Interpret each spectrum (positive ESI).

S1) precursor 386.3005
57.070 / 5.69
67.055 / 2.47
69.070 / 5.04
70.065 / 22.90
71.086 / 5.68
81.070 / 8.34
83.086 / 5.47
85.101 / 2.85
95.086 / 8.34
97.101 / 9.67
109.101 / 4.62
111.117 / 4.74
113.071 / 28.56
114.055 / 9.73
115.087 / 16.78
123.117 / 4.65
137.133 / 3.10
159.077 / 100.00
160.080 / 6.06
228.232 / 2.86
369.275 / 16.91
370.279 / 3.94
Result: Neutral losses: H3N (ammonia) to 369.275. Level 2: Citrulline-C14:0 | C20H39N3O4 | [M+H]+ | CCCCCCCCCCCCCC(=O)NC(CCCNC(N)=O)C(=O)O Chain, branch and double-bond positions are not determined. Retention 3.8 min.

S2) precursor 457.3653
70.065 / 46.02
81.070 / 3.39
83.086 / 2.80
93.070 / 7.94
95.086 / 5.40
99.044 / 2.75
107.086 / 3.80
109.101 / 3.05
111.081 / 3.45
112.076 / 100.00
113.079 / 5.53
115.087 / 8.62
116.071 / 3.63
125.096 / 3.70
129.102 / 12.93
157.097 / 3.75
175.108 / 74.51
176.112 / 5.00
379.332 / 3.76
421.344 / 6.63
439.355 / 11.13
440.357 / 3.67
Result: Fragment formulas: 439.355 C25H47N2O4+, 175.108 C7H15N2O3+, 129.102 C6H13N2O+, 115.087 C5H11N2O+, 112.076 C6H10NO+, 70.065 C4H8N+. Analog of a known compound (CCCCCCCCCCCCCCCC(=O)NCCCC(NC(C)=O)C(=O)O); mass difference +44.0262, +C2H4O. That gives C25H48N2O5 ([M+H]+). The scaffold is a hypothesis. Retention 3.8 min.

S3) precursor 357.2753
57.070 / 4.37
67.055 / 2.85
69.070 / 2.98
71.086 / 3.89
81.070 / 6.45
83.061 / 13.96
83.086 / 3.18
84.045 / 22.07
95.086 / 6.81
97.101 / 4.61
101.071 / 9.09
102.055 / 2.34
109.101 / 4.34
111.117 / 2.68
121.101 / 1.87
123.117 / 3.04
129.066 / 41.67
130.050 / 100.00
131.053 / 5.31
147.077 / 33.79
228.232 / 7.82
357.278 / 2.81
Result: Fragment formulas: 147.077 C5H11N2O3+, 130.050 C5H8NO3+, 129.066 C5H9N2O2+, 101.071 C4H9N2O+, 84.045 C4H6NO+, 83.061 C4H7N2+. Putatively Gln-C14:0 (C19H36N2O4, [M+H]+): C(CCCCC)CCCCCCCC(=O)NC(CCC(N)=O)C(=O)O Chain isomers are possible. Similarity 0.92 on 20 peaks. Retention 3.8 min.

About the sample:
Organism: Homo sapiens
Mass spectrometer: Q Exactive
Time: day 14
Method: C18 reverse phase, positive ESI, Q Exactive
Extract: ethanol-water (9:1)
Material: arm skin swab
Keywords: SEED, untargeted metabolomics, fecal
